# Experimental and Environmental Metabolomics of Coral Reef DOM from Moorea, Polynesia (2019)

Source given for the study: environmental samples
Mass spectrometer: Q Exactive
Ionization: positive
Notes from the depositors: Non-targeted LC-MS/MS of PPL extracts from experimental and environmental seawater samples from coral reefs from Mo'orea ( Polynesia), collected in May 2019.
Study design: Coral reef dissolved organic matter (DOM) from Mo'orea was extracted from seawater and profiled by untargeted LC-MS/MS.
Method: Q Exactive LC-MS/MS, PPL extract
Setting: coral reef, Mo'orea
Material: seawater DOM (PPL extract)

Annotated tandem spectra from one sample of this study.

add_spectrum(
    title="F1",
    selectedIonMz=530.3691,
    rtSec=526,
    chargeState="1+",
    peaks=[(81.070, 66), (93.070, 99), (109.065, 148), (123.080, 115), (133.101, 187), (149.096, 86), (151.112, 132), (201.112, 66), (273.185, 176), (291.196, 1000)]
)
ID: Ion C28H52NO8+, likely [M+NH4]+ of C28H48O8; structure open. (p = 0.97)

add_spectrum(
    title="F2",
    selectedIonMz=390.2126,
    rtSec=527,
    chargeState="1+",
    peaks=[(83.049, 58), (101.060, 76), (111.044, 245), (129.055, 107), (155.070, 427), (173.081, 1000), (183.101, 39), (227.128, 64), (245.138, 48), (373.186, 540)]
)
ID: Ion C18H32NO8+, likely [M+NH4]+ of C18H28O8; structure open. Likely class: Carboxylic acids and derivatives. (p = 1.00).
Chance of each structure for C18H28O8 [M+NH4]+: 0.11 O=C1CCCCC(=O)OCCOC(=O)CCCCC(=O)OCCCCO1 (in silico); 0.89 not listed

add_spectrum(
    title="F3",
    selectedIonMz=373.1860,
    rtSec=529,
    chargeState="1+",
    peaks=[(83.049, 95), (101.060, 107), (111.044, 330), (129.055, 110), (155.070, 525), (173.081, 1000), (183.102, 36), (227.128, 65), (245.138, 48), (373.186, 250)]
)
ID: The ion is C18H29O8+. (p = 0.92)

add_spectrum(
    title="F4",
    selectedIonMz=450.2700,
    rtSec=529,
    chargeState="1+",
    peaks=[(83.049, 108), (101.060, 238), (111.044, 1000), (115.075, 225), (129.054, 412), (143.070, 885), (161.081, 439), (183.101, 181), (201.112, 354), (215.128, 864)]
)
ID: Ion C21H40NO9+, likely [M+NH4]+ of C21H36O9; structure open. (p = 0.98)

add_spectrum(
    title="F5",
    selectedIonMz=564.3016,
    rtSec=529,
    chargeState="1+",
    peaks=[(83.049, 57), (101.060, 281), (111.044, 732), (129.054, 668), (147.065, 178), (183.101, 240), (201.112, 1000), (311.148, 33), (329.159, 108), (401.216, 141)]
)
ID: Ion C26H46NO12+, likely [M+NH4]+ of C26H42O12; structure open. (p = 0.98).
Chance of each structure for C26H42O12 [M+NH4]+: 0.18 O=C(O)CCCCC(=O)OCCCCOC(=O)CCCCC(=O)OCCCCOC(=O)CCCCC(=O)O (in silico); 0.82 not listed

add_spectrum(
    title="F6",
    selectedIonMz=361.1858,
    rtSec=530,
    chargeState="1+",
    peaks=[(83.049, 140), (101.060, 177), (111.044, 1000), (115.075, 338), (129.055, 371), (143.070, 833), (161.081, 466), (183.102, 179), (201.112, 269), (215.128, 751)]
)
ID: The ion is C17H29O8+. (p = 1.00)

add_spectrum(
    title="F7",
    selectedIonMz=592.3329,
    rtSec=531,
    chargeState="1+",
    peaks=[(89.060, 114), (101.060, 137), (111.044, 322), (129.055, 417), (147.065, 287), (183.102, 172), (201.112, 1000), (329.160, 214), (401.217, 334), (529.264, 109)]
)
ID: Ion C28H50NO12+, likely [M+NH4]+ of C28H46O12; structure open. Likely class: Carboxylic acids and derivatives. (p = 0.90)

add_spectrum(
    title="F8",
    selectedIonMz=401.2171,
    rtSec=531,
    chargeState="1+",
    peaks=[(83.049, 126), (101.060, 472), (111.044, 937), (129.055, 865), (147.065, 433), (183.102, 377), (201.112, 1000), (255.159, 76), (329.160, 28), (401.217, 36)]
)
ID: The ion is C20H33O8+. (p = 1.00)

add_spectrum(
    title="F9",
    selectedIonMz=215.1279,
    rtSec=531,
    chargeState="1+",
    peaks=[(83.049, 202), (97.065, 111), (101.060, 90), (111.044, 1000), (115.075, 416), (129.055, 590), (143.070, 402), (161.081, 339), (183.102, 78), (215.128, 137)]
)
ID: The ion is C11H19O4+. Possibly formed in the source. (p = 0.99)

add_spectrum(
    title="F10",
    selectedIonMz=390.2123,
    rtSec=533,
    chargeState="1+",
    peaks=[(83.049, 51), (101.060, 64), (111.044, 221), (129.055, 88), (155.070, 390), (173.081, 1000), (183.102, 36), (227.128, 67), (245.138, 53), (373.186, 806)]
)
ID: Ion C18H32NO8+, likely [M+NH4]+ of C18H28O8; structure open. Likely class: Carboxylic acids and derivatives. (p = 1.00).
Chance of each structure for C18H28O8 [M+NH4]+: 0.11 O=C1CCCCC(=O)OCCOC(=O)CCCCC(=O)OCCCCO1 (in silico); 0.89 not listed

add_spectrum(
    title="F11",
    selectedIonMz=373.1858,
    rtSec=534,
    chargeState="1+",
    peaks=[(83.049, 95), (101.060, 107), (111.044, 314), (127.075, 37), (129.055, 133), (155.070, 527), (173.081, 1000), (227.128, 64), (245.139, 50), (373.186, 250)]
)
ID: The ion is C18H29O8+. (p = 0.92)

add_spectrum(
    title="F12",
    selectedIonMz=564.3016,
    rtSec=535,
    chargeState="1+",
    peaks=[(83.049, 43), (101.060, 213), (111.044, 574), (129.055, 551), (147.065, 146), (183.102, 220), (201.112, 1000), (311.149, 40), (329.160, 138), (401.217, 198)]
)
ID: The ion is C26H46NO12+. Likely class: Carboxylic acids and derivatives. (p = 0.98)

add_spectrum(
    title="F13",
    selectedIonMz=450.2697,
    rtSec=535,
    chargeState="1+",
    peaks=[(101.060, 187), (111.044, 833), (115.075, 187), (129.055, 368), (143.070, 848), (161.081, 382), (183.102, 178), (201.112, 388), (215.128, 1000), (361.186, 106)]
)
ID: Ion C21H40NO9+, likely [M+NH4]+ of C21H36O9; structure open. (p = 0.98)

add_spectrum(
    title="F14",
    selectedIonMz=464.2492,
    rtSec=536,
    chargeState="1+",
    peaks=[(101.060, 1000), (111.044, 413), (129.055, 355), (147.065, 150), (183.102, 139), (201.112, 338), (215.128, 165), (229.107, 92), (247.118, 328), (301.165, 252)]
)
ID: Ion C21H38NO10+, likely [M+NH4]+ of C21H34O10; structure open. (p = 0.98)

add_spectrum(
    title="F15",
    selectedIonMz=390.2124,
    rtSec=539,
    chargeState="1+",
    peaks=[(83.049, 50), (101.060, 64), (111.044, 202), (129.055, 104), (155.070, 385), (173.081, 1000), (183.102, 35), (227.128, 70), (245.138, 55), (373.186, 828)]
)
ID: Ion C18H32NO8+, likely [M+NH4]+ of C18H28O8; structure open. Likely class: Carboxylic acids and derivatives. (p = 1.00).
Chance of each structure for C18H28O8 [M+NH4]+: 0.11 O=C1CCCCC(=O)OCCOC(=O)CCCCC(=O)OCCCCO1 (in silico); 0.89 not listed

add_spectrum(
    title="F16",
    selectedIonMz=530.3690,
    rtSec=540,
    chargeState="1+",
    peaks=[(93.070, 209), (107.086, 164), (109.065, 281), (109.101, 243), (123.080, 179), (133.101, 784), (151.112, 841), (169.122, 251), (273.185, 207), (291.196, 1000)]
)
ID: Ion C28H52NO8+, likely [M+NH4]+ of C28H48O8; structure open. (p = 0.97)

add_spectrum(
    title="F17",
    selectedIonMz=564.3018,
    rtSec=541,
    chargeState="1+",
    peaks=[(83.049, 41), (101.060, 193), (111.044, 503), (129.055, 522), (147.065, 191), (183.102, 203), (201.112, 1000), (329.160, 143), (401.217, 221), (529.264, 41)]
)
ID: Ion C26H46NO12+, likely [M+NH4]+ of C26H42O12; structure open. Likely class: Carboxylic acids and derivatives. (p = 0.98).
Chance of each structure for C26H42O12 [M+NH4]+: 0.18 O=C(O)CCCCC(=O)OCCCCOC(=O)CCCCC(=O)OCCCCOC(=O)CCCCC(=O)O (in silico); 0.82 not listed

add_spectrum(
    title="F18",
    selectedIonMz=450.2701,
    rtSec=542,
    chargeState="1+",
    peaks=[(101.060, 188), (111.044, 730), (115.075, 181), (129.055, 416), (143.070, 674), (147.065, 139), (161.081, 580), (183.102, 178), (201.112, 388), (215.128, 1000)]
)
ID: Ion C21H40NO9+, likely [M+NH4]+ of C21H36O9; structure open. (p = 0.98)

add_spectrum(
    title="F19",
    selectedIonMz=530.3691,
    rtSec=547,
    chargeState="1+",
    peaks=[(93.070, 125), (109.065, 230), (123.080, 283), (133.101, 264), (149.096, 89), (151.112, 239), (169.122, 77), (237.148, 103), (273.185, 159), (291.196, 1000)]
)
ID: Ion C28H52NO8+, likely [M+NH4]+ of C28H48O8; structure open. (p = 0.98)

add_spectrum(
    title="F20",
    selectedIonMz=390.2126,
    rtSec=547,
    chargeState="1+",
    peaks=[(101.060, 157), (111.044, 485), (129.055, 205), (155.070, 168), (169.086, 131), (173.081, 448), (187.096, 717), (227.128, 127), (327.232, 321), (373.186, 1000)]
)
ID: The ion is C18H32NO8+. (p = 1.00)

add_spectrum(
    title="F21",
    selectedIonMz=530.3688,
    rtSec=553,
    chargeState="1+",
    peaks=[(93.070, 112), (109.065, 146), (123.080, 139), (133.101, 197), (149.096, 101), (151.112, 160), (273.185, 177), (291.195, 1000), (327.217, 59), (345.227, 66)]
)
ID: Ion C28H52NO8+, likely [M+NH4]+ of C28H48O8; structure open. (p = 0.98)

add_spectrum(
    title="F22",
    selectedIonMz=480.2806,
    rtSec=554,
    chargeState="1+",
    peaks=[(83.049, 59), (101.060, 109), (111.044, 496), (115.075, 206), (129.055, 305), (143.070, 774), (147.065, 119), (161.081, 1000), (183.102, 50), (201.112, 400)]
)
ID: Ion C22H42NO10+, likely [M+NH4]+ of C22H38O10; structure open. (p = 0.99)

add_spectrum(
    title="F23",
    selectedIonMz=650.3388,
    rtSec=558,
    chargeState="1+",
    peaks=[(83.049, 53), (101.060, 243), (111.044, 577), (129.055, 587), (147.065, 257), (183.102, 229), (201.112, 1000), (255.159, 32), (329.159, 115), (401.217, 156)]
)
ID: Ion formula probably C30H52NO14+. (p = 0.62).
Chance of each structure for C30H48O14 [M+NH4]+: 0.14 O=C(O)CCCCC(=O)OCCCCOC(=O)CCCCC(=O)OCCCCOC(=O)CCCCC(=O)OCCCC(=O)O (in silico); 0.86 not listed

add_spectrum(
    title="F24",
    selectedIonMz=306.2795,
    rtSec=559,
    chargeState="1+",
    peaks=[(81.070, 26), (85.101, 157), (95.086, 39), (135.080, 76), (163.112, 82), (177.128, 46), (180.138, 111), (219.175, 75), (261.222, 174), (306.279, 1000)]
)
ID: Ion C20H36NO+, likely [M+H]+ of C20H35NO; structure open. (p = 0.76)

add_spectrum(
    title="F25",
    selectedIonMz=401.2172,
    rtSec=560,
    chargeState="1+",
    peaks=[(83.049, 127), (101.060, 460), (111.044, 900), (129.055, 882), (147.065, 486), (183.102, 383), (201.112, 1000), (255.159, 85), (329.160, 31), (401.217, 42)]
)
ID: The ion is C20H33O8+. (p = 1.00)

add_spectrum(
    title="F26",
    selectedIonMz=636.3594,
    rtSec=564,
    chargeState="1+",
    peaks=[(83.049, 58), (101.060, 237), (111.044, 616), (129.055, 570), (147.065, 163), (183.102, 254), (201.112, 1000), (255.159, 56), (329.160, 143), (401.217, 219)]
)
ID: Ion C30H54NO13+, likely [M+NH4]+ of C30H50O13; structure open. (p = 0.95).
Chance of each structure for C30H50O13 [M+NH4]+: 0.19 O=C(O)CCCCC(=O)OCCCCOC(=O)CCCCC(=O)OCCCCOC(=O)CCCCC(=O)OCCCCO (in silico); 0.81 not listed

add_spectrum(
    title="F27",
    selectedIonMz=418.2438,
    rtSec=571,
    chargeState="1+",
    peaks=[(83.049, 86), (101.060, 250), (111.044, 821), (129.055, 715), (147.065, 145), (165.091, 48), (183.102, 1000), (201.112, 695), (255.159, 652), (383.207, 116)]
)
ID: The ion is C20H36NO8+. (p = 1.00)

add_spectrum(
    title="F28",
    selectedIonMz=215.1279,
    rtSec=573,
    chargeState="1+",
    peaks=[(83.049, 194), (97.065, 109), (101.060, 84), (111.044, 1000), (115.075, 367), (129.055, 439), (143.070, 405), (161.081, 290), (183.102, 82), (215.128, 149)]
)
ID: The ion is C11H19O4+. (p = 0.99)

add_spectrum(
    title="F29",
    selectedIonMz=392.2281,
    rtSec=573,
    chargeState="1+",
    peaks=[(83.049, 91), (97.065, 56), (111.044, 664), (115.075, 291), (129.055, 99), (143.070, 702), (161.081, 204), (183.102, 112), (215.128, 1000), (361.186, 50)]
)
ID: Ion C18H34NO8+, likely [M+NH4]+ of C18H30O8; structure open. (p = 1.00).
Chance of each structure for C18H30O8 [M+NH4]+: 0.27 COC(=O)CCCCC(=O)OCCCCOC(=O)CCCCC(=O)OC; 0.73 not listed

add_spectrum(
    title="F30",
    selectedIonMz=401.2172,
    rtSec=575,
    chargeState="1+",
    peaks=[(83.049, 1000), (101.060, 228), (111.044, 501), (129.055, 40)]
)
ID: Ion formula probably C20H33O8+. (p = 0.57)

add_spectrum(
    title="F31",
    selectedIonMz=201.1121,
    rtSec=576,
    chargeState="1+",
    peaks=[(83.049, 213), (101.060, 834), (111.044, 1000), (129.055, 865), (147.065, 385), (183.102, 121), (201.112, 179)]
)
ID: The ion is C10H17O4+. (p = 1.00)

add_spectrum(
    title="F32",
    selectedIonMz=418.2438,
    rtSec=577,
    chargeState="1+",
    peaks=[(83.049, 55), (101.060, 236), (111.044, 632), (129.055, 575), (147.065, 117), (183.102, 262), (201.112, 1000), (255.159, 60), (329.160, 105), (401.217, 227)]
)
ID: [M+NH4]+ of C20H32O8. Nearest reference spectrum (AA-BD)2 cylic, O=C1CCCCC(=O)OCCCCOC(=O)CCCCC(=O)OCCCCO1; the fit is partial, so an isomer is as likely.

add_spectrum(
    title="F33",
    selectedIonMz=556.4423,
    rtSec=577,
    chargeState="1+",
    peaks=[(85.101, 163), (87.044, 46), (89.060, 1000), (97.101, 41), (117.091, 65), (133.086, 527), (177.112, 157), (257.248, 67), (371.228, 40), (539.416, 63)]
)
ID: The ion is C28H62NO9+. (p = 1.00)

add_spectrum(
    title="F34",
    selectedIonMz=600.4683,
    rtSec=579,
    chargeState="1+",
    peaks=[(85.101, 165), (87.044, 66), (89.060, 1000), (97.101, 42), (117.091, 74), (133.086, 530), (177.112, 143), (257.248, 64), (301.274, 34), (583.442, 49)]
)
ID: The ion is C30H66NO10+. (p = 1.00)

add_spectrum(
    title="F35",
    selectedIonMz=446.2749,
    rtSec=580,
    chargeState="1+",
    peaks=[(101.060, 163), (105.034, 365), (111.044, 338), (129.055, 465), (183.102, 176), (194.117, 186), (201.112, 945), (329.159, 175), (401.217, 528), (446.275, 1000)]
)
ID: Ion C22H40NO8+, likely [M+NH4]+ of C22H36O8; structure open. (p = 0.90)

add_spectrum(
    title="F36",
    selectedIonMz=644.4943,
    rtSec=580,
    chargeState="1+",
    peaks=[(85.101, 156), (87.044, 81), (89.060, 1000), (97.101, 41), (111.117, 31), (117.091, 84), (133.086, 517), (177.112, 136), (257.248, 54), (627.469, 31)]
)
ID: The ion is C32H70NO11+. (p = 0.99)

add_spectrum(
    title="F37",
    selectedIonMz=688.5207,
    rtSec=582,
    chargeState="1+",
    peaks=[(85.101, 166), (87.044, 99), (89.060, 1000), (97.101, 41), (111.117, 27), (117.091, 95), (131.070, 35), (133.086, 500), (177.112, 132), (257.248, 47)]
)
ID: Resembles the [M+NH4]+ spectrum of Polidocanol (CCCCCCCCCCCCOCCOCCOCCOCCOCCOCCOCCOCCOCCO, m/z 600.4681); the precursor differs by +C4H8O2. Formula C34H70O12, [M+NH4]+. Treat the relationship as a lead only.

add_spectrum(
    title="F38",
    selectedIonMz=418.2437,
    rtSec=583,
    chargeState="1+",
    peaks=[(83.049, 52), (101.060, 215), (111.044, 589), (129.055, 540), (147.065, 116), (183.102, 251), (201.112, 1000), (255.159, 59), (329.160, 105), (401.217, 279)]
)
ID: Tentative: (AA-BD)2 cylic (C20H32O8, [M+NH4]+), O=C1CCCCC(=O)OCCCCOC(=O)CCCCC(=O)OCCCCO1, or a close isomer.
